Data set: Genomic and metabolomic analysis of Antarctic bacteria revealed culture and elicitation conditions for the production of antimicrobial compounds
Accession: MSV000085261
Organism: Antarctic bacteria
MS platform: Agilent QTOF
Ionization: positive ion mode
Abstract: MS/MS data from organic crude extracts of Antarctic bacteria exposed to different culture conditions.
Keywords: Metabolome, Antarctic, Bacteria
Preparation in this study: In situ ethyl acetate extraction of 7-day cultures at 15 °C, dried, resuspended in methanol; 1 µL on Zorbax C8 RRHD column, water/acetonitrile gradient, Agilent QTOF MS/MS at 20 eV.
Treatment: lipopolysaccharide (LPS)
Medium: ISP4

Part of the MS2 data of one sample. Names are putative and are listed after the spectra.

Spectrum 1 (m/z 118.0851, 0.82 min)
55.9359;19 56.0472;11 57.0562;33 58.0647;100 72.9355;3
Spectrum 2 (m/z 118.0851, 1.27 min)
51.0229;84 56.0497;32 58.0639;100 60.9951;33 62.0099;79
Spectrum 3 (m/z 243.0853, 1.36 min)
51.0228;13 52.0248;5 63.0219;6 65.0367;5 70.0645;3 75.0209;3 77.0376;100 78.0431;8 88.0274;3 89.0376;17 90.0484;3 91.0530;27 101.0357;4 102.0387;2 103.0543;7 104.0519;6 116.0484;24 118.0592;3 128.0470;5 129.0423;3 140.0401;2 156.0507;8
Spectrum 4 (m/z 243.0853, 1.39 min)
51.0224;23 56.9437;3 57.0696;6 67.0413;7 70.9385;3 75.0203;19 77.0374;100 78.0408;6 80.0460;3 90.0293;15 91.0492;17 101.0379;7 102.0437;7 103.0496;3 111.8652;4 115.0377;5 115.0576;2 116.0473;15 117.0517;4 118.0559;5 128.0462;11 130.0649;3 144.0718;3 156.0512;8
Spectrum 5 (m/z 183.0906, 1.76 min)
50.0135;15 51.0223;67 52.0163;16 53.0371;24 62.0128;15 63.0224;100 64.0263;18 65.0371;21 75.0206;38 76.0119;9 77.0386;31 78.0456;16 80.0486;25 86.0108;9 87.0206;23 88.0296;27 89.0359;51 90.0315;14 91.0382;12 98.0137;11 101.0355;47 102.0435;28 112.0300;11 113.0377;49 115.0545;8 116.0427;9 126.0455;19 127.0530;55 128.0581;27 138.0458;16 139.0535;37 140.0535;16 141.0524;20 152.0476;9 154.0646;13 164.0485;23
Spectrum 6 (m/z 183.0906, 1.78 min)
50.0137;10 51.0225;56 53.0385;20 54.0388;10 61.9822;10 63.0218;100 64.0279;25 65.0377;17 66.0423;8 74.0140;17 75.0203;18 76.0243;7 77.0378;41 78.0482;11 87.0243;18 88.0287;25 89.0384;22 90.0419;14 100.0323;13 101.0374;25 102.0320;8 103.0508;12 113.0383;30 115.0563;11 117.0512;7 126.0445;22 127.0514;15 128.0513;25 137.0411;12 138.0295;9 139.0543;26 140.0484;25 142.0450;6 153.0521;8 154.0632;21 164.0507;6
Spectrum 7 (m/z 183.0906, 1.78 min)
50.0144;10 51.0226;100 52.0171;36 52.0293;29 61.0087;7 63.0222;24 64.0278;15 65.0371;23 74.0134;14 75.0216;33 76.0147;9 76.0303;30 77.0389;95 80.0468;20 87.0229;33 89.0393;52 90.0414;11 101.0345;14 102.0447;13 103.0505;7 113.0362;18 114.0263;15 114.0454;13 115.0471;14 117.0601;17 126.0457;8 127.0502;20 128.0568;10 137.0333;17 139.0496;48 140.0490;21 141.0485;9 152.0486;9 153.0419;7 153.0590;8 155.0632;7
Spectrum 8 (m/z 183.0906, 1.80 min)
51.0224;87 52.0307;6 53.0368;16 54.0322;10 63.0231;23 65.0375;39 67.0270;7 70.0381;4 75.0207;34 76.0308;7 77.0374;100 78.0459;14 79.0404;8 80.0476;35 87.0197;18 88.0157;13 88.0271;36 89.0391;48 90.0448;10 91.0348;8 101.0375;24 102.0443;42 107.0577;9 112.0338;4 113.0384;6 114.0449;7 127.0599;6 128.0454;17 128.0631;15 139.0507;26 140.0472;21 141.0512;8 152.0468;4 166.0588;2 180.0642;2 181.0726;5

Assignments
1 (118.0851): Ion formula C5H12NO2+; adduct and structure open. Class: Carboxylic acids and derivatives.
2 (118.0851): Ion formula C5H12NO2+; adduct and structure open. Class: Carboxylic acids and derivatives.
3 (243.0853): Neutral formula C12H10N4O2 ([M+H]+); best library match lumichrome, SMILES n1c(O)nc2nc3cc(C)c(C)cc3nc2c1O. Class: Organoheterocyclic compounds / Pteridines and derivatives.
4 (243.0853): lumichrome, Cc1cc2nc3[nH]c(=O)[nH]c(=O)c3nc2cc1C; C12H10N4O2, [M+H]+. No standard was run. Class: Pteridines and derivatives.
Candidates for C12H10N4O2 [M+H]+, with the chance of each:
lumichrome, Cc1cc2nc3[nH]c(=O)[nH]c(=O)c3nc2cc1C (94%)
other (6%)
5 (183.0906): C12H11N2+; most likely C12H10N2 as [M+H]+. No structure assigned.
Candidates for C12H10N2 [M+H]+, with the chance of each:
5,10-dihydrophenazine, c1ccc2c(c1)Nc1ccccc1N2 (7%)
9H-carbazol-3-amine, Nc1ccc2[nH]c3ccccc3c2c1 (5%)
other (88%)
6 (183.0906): C12H11N2+; most likely C12H10N2 as [M+H]+. No structure assigned.
Candidates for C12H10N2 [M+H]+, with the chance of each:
5,10-dihydrophenazine, c1ccc2c(c1)Nc1ccccc1N2 (7%)
9H-carbazol-3-amine, Nc1ccc2[nH]c3ccccc3c2c1 (5%)
other (88%)
7 (183.0906): C12H11N2+; most likely C12H10N2 as [M+H]+. No structure assigned.
Candidates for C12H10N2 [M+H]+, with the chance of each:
5,10-dihydrophenazine, c1ccc2c(c1)Nc1ccccc1N2 (7%)
9H-carbazol-3-amine, Nc1ccc2[nH]c3ccccc3c2c1 (5%)
other (88%)
8 (183.0906): C12H11N2+; most likely C12H10N2 as [M+H]+. No structure assigned.
Candidates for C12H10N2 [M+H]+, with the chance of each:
5,10-dihydrophenazine, c1ccc2c(c1)Nc1ccccc1N2 (7%)
9H-carbazol-3-amine, Nc1ccc2[nH]c3ccccc3c2c1 (5%)
other (88%)
